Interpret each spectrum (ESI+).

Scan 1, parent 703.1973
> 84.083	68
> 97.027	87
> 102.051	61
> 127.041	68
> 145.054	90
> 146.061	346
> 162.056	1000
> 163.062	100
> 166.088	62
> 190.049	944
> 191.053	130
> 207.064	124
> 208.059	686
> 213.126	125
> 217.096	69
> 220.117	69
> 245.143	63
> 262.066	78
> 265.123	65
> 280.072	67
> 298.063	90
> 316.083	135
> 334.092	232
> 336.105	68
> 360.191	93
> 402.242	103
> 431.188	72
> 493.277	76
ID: Formula C30H34ClF3N4O10 ([M+H]+), rings plus double bonds: 14. No structure assigned. It comes off at 207 s.
Peak assignments: 213.126 C13H15N3+•

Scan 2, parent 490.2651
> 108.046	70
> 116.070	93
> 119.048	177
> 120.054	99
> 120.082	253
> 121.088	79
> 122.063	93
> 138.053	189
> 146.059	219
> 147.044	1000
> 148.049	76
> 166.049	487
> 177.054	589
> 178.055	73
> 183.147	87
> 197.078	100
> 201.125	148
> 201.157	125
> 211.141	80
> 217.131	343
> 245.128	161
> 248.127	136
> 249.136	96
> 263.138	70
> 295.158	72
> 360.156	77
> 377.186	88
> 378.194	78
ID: Ion C24H36N5O6+, likely [M+H]+ of C24H35N5O6; structure open. (p = 0.91). It comes off at 235 s.
Peak assignments: 377.186 C23H25N2O3+; 360.156 C18H22N3O5+; 245.128 C14H17N2O2+; 211.141 C6H19N4O4+; 197.078 C5H13N2O6+; 177.054 C10H9O3+; 166.049 C8H8NO3+; 147.044 C9H7O2+; 146.059 C7H6N4+•; 120.082 C8H10N+; 119.048 C8H7O+; 116.070 C5H10NO2+

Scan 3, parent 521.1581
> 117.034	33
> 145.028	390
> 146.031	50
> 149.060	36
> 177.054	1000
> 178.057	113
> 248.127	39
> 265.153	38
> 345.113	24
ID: Composition C24H29N2O9S+; not identified further. Likely class: Cinnamic acids and derivatives. (p = 0.99). It comes off at 236 s.
Peak assignments: 177.054 C10H9O3+; 145.028 C9H5O2+

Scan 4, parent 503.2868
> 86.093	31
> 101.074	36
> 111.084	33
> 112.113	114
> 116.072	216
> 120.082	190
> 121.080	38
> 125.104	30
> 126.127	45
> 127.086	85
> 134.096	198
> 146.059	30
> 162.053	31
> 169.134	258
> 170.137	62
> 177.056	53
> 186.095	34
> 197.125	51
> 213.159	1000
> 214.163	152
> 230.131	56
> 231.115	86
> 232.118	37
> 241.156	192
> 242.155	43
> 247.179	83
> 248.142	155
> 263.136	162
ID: Composition C26H39N4O6+; not identified further. (p = 0.96). It comes off at 253 s.
Peak assignments: 248.142 C18H18N+; 247.179 C15H23N2O+; 242.155 C16H20NO+; 241.156 C12H21N2O3+; 213.159 C11H21N2O2+; 197.125 C5H17N4O4+; 169.134 C9H17N2O+; 134.096 C9H12N+; 127.086 C6H11N2O+; 112.113 C7H14N+

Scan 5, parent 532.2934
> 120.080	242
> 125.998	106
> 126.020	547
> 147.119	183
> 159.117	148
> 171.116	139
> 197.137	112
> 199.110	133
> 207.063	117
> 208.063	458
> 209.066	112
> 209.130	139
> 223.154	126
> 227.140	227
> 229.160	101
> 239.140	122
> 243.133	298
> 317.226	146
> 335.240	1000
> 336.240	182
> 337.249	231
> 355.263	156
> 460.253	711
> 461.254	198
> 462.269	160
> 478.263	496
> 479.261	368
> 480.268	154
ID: Ion C26H46NO8S+, likely [M+H]+ of C26H45NO8S; structure open. Likely class: Steroids and steroid derivatives. (p = 0.91). It comes off at 255 s.
Peak assignments: 478.263 C26H40NO5S+ (3 H2O lost); 460.253 C26H38NO4S+ (H8O4 lost); 355.263 C24H35O2+; 336.240 C16H34NO6+; 335.240 C21H35OS+; 317.226 C24H29+; 229.160 C16H21O+; 223.154 C10H23O5+; 208.063 C7H14NO4S+; 159.117 C12H15+; 120.080 C8H10N+
Structure candidates for C26H45NO8S [M+H]+, most likely first: CC(CCC(=O)NCCS(=O)(=O)O)C1CCC2C3C(O)CC4C(O)C(O)CCC4(C)C3CC(O)C12C, p=0.05; CC(CCC(=O)NCCS(=O)(=O)O)C1CCC2C3C(O)C(O)C4CC(O)CCC4(C)C3CC(O)C12C (in silico), p=0.04; CC(CCC(=O)NCCS(=O)(=O)O)C1CCC2(O)C3C(O)CC4CC(O)CC(O)C4(C)C3CCC12C, p=0.04; not listed, p=0.87

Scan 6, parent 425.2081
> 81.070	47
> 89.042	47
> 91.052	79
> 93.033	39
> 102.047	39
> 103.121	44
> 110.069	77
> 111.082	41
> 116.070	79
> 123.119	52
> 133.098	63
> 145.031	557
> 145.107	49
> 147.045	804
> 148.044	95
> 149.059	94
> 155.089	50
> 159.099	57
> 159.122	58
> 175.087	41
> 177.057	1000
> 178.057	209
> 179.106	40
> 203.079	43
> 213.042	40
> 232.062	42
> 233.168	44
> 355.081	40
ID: Ion C24H29N2O5+, likely [M+H]+ of C24H28N2O5; structure open. Likely class: Cinnamic acids and derivatives. (p = 0.90). It comes off at 270 s.
Peak assignments: 232.062 C12H10NO4+; 177.057 C13H7N+•; 175.087 C10H11N2O+; 149.059 C9H9O2+; 147.045 C9H7O2+; 133.098 C5H13N2O2+; 116.070 C5H10NO2+; 81.070 C6H9+

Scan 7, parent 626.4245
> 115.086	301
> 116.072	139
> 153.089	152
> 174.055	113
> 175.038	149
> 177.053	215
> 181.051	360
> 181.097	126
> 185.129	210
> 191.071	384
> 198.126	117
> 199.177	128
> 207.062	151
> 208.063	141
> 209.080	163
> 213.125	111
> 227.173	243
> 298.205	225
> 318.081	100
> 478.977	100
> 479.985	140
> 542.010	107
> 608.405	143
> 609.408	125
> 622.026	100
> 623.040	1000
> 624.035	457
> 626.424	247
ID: No confident match or formula. It comes off at 272 s.

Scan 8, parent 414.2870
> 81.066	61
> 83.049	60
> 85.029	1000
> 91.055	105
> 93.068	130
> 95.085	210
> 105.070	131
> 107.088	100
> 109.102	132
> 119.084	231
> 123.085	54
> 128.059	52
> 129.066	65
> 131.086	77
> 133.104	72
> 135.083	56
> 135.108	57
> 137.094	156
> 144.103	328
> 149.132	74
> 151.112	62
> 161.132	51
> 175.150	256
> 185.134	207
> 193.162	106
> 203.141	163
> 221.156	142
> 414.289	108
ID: [M+H]+ of CAR 15:2;O2, C22H39NO6 (rule-based lipid annotation). It comes off at 335 s.
Peak assignments: 414.289 C22H40NO6+ precursor; 161.132 C12H17+; 151.112 C10H15O+; 149.132 C11H17+; 131.086 C10H11+; 109.102 C8H13+; 105.070 C8H9+; 95.085 C7H11+; 91.055 C7H7+; 85.029 C4H5O2+; 83.049 C5H7O+

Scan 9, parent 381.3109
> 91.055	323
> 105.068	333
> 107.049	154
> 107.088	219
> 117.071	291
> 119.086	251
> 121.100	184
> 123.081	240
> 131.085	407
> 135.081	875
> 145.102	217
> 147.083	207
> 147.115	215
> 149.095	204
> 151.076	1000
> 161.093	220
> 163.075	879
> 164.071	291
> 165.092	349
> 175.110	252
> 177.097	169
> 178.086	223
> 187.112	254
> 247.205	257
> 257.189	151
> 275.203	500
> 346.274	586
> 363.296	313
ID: Best ion formula, uncertain: C22H41N2O3+. (p = 0.55). It comes off at 338 s.
Peak assignments: 346.274 C22H36NO2+ (H2O + NH3 lost); 247.205 C17H27O+; 187.112 C13H15O+; 178.086 C10H12NO2+; 164.071 C9H10NO2+; 163.075 C10H11O2+; 151.076 C9H11O2+; 145.102 C11H13+; 135.081 C9H11O+; 131.085 C10H11+; 123.081 C8H11O+; 119.086 C9H11+; 107.049 C7H7O+; 91.055 C7H7+

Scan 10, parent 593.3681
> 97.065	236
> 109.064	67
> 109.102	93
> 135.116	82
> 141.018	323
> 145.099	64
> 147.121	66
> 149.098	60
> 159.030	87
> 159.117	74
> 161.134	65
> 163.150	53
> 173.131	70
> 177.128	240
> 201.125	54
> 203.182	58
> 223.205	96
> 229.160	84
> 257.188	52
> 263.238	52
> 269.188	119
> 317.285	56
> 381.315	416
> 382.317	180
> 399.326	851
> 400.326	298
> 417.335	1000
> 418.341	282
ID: Ion C33H53O9+, likely [M+H]+ of C33H52O9; structure open. Likely class: Steroids and steroid derivatives. (p = 0.94). It comes off at 351 s.
Peak assignments: 417.335 C27H45O3+; 399.326 C27H43O2+; 381.315 C27H41O+; 317.285 C22H37O+; 263.238 C18H31O+; 229.160 C16H21O+; 223.205 C15H27O+; 177.128 C12H17O+; 159.117 C12H15+; 159.030 C6H7O5+; 141.018 C6H5O4+; 109.102 C8H13+; 109.064 C7H9O+; 97.065 C6H9O+

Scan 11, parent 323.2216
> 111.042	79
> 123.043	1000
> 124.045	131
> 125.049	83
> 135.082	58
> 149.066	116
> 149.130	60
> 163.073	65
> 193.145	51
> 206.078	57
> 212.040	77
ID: Composition C19H31O4+; not identified further. (p = 0.95). It comes off at 370 s.
Peak assignments: 123.043 C7H7O2+
Structure candidates for C19H30O4 [M+H]+, most likely first: 1-(3,5-dihydroxyphenyl)-12-hydroxytridecan-2-one, CC(O)CCCCCCCCCC(=O)Cc1cc(O)cc(O)c1, p=0.11; not listed, p=0.89

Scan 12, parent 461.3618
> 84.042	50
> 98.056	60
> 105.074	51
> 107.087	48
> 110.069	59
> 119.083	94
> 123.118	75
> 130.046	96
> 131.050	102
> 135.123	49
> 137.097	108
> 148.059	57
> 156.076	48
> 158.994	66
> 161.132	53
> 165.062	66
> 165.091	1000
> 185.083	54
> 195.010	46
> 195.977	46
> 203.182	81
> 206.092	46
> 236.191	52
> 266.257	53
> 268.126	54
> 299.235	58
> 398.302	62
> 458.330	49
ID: Composition C29H49O4+; not identified further. Likely class: Prenol lipids. (p = 0.92). It comes off at 371 s.
Peak assignments: 165.091 C10H13O2+; 161.132 C12H17+; 137.097 C9H13O+; 131.050 C9H7O+; 107.087 C8H11+
Structure candidates for C29H48O4 [M+H]+, most likely first: 13'-carboxy-alpha-tocopherol, Cc1c(C)c2c(c(C)c1O)CCC(C)(CCCC(C)CCCC(C)CCCC(C)C(=O)O)O2, p=0.19; not listed, p=0.81

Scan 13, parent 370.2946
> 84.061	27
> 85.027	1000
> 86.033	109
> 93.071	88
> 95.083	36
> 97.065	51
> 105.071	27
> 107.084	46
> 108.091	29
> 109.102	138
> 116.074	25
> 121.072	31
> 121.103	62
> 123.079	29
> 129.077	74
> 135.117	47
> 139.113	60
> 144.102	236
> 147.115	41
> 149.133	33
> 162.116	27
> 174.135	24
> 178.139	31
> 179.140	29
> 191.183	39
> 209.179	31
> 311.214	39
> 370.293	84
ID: Composition C21H40NO4+; not identified further. (p = 0.99). It comes off at 406 s.
Peak assignments: 370.293 C21H40NO4+ precursor; 144.102 C7H14NO2+; 139.113 C9H15O+; 135.117 C10H15+; 109.102 C8H13+; 97.065 C6H9O+; 93.071 C7H9+; 85.027 C4H5O2+

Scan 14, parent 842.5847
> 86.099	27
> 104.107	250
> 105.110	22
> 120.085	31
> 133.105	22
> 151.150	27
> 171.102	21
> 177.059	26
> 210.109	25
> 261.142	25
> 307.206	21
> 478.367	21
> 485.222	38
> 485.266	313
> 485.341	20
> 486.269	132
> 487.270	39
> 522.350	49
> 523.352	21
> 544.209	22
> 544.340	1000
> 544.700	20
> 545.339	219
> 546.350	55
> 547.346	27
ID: Unassigned. It comes off at 413 s.

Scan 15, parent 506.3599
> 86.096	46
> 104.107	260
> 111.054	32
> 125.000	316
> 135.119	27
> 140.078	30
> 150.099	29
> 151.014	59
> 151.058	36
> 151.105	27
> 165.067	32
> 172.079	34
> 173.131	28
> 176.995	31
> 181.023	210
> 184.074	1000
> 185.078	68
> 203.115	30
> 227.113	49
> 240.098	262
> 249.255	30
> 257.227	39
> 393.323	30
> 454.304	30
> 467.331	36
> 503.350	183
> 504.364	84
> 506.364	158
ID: Ion C26H53NO6P+, likely [M+H]+ of C26H52NO6P; structure open. Likely class: Glycerophospholipids. (p = 0.95). It comes off at 423 s.
Peak assignments: 506.364 C26H53NO6P+ precursor; 184.074 C5H15NO4P+; 125.000 C2H6O4P+; 104.107 C5H14NO+; 86.096 C5H12N+

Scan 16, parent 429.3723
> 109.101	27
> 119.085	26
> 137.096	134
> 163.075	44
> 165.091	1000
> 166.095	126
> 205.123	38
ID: Composition C29H49O2+; not identified further. (p = 0.99). It comes off at 450 s.
Peak assignments: 165.091 C10H13O2+; 163.075 C10H11O2+; 137.096 C9H13O+

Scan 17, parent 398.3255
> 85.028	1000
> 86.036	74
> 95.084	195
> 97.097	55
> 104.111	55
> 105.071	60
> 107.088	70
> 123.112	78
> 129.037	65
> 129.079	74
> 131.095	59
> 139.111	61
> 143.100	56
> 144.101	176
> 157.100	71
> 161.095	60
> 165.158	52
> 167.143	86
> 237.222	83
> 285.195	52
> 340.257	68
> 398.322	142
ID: Composition C23H44NO4+; not identified further. Likely class: Fatty Acyls. (p = 0.95). It comes off at 464 s.
Peak assignments: 398.322 C23H44NO4+ precursor; 237.222 C16H29O+; 167.143 C11H19O+; 157.100 C12H13+; 144.101 C7H14NO2+; 105.071 C8H9+; 85.028 C4H5O2+

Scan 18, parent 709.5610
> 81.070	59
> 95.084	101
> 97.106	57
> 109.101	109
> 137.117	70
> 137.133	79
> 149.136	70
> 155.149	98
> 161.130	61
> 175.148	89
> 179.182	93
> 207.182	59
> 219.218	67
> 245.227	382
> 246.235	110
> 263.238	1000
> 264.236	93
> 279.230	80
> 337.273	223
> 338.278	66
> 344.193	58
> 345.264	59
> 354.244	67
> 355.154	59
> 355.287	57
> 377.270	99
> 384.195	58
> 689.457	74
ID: Composition C42H77O8+; not identified further. (p = 1.00). It comes off at 470 s.
Peak assignments: 377.270 C23H37O4+; 345.264 C19H37O5+; 337.273 C21H37O3+; 263.238 C18H31O+; 246.235 C18H30+•; 245.227 C18H29+; 175.148 C13H19+; 137.133 C10H17+; 109.101 C8H13+; 81.070 C6H9+

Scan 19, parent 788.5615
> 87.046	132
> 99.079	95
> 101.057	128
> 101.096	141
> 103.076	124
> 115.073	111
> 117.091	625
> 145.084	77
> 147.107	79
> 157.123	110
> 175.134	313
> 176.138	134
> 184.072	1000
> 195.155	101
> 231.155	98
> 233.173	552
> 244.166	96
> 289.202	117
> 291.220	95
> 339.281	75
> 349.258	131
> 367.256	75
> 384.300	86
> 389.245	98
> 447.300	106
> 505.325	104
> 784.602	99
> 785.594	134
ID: [M+H]+ of PC O-38:8, C46H78NO7P (rule-based lipid annotation). It comes off at 581 s.
Peak assignments: 184.072 C5H15NO4P+; 157.123 C9H17O2+; 117.091 C6H13O2+; 103.076 C5H11O2+; 101.096 C6H13O+

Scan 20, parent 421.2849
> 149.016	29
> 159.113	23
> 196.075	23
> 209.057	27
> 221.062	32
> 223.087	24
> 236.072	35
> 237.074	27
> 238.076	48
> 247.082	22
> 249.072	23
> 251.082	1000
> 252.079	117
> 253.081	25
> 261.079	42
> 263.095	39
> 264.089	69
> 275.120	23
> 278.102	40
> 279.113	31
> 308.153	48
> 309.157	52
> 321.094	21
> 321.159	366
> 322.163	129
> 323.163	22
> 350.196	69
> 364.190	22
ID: Ion C27H37N2O2+, likely [M+H]+ of C27H36N2O2; structure open. Likely class: Anthracenes. (p = 0.94). It comes off at 598 s.
Peak assignments: 321.159 C20H21N2O2+; 251.082 C15H11N2O2+
Structure candidates for C27H36N2O2 [M+H]+, most likely first: 1-(2-ethylhexylamino)-4-(pentylamino)anthracene-9,10-dione, CCCCCNc1ccc(NCC(CC)CCCC)c2c1C(=O)c1ccccc1C2=O, p=0.10; CCCCCCCCNc1ccc(NCCCCC)c2c1C(=O)c1ccccc1C2=O (in silico), p=0.09; CCCCC(CC)CNc1ccc(NCCC(C)C)c2c1C(=O)c1ccccc1C2=O, p=0.09; not listed, p=0.72

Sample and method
Species: Mus musculus
Mass spectrometer: maXis
Preparation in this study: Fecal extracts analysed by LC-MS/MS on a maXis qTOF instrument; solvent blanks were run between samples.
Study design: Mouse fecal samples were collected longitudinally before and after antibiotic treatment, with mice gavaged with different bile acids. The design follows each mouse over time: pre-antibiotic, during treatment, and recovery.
Sample: method: maXis qTOF, LC-MS/MS; time: 48 hours; treatment: antibiotics (ampicillin, vancomycin, neomycin, metronidazole) and bile acid gavage; material: feces
Study: Antibiotic Mice Gavage Fecal Longitudinal Study
Keywords: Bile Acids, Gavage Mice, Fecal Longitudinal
